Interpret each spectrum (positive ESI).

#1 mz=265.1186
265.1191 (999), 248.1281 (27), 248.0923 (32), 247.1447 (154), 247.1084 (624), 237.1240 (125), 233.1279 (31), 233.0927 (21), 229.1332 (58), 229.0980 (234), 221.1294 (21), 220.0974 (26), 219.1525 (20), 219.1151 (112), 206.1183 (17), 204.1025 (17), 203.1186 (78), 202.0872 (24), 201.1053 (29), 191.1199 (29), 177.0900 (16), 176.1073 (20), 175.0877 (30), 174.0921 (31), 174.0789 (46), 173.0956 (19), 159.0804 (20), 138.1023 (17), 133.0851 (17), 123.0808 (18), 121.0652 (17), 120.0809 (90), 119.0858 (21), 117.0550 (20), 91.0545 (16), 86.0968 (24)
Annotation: Composition C13H17N2O4+; not identified further. Retention 2.9 min.

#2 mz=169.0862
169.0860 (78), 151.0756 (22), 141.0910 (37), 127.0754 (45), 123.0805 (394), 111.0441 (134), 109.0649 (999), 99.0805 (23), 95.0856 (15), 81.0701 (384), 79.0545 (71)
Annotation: Composition C9H13O3+; not identified further. Retention 3.0 min.

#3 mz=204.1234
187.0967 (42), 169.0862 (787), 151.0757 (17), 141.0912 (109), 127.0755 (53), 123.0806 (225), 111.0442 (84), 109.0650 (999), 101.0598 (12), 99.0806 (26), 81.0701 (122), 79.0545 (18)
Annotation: Composition C9H18NO4+; not identified further. Class: Lactones. Retention 3.0 min.

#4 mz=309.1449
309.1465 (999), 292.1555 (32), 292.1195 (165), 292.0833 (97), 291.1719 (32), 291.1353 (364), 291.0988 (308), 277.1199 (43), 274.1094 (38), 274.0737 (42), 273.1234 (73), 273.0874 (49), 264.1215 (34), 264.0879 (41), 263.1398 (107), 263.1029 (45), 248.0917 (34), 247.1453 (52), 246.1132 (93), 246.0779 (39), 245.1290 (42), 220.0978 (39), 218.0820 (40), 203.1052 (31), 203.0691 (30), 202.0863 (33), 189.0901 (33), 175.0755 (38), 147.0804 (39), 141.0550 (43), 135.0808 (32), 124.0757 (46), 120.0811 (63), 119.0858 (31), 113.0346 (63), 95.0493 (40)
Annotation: Composition C15H21N2O5+; not identified further. Retention 3.0 min.

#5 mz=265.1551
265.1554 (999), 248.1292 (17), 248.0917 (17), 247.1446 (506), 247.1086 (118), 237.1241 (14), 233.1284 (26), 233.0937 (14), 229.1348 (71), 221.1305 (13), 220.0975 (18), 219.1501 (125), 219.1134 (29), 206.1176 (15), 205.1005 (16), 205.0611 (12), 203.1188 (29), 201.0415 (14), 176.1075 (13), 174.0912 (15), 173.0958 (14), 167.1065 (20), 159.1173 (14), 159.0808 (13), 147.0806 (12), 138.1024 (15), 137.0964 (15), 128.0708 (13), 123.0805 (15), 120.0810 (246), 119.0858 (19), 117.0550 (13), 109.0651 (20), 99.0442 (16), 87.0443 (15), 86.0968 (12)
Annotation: Composition C14H21N2O3+; not identified further. Class: Carboxylic acids and derivatives. Retention 3.1 min.

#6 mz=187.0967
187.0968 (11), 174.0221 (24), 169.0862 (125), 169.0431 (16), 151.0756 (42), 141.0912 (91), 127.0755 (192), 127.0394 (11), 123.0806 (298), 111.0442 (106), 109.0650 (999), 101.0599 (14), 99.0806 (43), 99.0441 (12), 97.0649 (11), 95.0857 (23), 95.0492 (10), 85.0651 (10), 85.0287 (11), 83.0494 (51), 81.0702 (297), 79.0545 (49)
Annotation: Fragment formulas: 169.0862 C9H13O3+, 141.0912 C8H13O2+, 127.0755 C7H11O2+, 111.0442 C6H7O2+, 109.0650 C7H9O+, 81.0702 C6H9+. Composition C9H15O4+; not identified further. Retention 3.1 min.

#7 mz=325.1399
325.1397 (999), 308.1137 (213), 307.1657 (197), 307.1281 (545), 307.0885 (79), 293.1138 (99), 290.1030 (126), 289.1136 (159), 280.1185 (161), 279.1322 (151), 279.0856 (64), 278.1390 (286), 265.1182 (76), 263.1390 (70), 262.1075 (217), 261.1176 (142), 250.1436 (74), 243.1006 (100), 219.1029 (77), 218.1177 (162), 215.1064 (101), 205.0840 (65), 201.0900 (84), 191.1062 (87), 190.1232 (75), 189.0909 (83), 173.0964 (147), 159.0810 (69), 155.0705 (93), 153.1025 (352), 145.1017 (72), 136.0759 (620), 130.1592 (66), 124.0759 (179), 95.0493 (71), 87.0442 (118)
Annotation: Composition C15H21N2O6+; not identified further. Retention 3.1 min.

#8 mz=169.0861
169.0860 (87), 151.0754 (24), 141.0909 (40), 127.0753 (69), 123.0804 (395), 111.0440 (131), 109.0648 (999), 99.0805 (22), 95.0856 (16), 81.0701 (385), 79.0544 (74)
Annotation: Composition C9H13O3+; not identified further. Retention 3.1 min.

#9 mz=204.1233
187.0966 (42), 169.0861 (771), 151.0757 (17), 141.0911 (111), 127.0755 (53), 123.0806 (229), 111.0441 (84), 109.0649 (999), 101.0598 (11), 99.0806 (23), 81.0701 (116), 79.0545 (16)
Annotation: Composition C9H18NO4+; not identified further. Class: Lactones. Retention 3.1 min.

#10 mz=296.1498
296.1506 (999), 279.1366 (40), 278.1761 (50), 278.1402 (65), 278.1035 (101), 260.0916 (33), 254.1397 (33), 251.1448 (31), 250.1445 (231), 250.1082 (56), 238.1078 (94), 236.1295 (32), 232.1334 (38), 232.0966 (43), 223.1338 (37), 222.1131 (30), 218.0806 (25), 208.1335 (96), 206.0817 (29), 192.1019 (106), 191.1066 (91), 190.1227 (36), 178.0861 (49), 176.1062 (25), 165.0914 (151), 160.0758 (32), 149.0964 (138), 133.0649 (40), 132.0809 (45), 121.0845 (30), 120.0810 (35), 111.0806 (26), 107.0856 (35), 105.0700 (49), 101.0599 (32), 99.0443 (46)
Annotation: Main product ions: 250.1445 C14H20NO3+, 165.0914 C10H13O2+. C15H22NO5+; most likely C15H21NO5 as [M+H]+. No structure assigned. Retention 3.1 min.

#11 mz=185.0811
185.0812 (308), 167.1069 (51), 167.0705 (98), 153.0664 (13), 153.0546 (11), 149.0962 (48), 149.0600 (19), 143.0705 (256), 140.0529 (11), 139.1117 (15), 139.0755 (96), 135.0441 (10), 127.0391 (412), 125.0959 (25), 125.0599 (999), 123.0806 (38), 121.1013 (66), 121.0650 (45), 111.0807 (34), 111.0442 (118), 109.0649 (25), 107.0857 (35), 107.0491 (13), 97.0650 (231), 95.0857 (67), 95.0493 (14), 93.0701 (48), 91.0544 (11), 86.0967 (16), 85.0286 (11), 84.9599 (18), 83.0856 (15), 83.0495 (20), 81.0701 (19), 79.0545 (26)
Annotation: C9H13O4+; most likely C9H12O4 as [M+H]+. No structure assigned. Retention 3.1 min.

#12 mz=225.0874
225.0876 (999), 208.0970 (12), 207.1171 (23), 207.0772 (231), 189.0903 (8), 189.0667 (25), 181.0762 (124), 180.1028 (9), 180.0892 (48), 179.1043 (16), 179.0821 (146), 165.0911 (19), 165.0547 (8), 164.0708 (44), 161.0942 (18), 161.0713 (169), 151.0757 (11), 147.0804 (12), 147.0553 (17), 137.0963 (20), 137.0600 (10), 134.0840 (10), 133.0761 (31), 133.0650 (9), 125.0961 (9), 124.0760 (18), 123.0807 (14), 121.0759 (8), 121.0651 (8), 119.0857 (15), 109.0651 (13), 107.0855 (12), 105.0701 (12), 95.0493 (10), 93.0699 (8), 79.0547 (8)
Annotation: C10H13N2O4+; most likely C10H12N2O4 as [M+H]+. No structure assigned. Retention 3.1 min.

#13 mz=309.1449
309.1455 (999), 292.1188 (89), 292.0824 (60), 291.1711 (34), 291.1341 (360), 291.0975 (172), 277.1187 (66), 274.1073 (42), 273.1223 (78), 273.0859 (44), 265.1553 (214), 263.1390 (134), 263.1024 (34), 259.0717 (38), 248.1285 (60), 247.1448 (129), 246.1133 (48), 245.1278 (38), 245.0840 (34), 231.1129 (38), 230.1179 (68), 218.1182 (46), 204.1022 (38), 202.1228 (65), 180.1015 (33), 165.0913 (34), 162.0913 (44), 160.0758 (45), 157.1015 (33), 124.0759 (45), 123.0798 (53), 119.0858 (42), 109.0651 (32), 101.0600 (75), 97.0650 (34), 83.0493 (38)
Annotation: Assigned ions: 292.1188 C15H18NO5+, 291.1341 C15H19N2O4+, 265.1553 C14H21N2O3+, 263.1390 C14H19N2O3+, 247.1448 C14H19N2O2+, 101.0600 C5H9O2+. Composition C15H21N2O5+; not identified further. Retention 3.1 min.

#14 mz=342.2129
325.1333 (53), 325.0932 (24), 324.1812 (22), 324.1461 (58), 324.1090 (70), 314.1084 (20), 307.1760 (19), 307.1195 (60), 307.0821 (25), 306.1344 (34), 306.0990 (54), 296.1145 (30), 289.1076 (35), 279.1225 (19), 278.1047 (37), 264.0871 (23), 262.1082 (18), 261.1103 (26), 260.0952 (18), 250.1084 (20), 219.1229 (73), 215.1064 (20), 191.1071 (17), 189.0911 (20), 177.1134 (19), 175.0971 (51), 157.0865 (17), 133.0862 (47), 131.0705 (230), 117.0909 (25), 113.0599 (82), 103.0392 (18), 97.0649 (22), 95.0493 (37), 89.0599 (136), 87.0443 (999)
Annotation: C14H32NO8+; most likely C14H28O8 as [M+NH4]+. No structure assigned. Retention 3.1 min.

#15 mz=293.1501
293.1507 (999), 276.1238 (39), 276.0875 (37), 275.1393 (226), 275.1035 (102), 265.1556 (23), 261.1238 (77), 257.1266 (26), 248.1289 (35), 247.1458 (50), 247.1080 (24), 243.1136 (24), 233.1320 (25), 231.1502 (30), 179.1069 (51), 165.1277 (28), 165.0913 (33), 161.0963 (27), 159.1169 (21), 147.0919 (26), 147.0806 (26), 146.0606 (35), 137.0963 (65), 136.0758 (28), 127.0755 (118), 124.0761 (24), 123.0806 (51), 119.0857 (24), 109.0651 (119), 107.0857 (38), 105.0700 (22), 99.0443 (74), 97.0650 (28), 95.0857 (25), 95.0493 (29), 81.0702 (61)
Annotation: Composition C15H21N2O4+; not identified further. Retention 3.2 min.

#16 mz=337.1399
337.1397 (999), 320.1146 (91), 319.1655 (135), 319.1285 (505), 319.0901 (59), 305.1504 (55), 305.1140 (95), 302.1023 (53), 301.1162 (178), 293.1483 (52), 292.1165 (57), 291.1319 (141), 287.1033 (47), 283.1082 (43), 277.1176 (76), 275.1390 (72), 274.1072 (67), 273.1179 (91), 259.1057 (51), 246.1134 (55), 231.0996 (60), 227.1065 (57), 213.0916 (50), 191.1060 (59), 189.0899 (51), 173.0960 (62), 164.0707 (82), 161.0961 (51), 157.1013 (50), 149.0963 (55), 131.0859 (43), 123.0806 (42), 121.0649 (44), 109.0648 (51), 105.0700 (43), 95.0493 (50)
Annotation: Composition C16H21N2O6+; not identified further. Retention 3.2 min.

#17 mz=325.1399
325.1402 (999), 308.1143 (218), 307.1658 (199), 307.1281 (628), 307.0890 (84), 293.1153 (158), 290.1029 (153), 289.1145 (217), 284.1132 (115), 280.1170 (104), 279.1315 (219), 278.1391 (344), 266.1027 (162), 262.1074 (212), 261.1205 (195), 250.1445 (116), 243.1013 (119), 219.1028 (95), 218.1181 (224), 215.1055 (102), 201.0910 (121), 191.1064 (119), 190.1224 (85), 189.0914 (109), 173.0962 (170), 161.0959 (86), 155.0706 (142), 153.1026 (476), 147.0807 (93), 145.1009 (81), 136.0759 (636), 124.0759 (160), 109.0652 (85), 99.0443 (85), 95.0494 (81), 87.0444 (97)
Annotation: Composition C15H21N2O6+; not identified further. Retention 3.2 min.

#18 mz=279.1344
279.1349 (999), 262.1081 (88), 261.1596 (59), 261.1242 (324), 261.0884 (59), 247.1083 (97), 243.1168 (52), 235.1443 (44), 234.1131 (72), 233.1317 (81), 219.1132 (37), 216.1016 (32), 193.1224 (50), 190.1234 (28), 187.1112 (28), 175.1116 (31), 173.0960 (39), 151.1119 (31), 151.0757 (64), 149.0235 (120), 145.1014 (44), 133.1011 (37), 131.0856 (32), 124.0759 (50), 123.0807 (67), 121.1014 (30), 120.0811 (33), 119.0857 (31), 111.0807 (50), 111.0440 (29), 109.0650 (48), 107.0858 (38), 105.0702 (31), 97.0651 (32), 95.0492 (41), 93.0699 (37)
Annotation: Main product ions: 262.1081 C14H16NO4+, 261.1242 C14H17N2O3+, 247.1083 C13H15N2O3+, 149.0235 C8H5O3+. Composition C14H19N2O4+; not identified further. Retention 3.2 min.

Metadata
Source given for the study: environmental samples
MS platform: Q Exactive
Preparation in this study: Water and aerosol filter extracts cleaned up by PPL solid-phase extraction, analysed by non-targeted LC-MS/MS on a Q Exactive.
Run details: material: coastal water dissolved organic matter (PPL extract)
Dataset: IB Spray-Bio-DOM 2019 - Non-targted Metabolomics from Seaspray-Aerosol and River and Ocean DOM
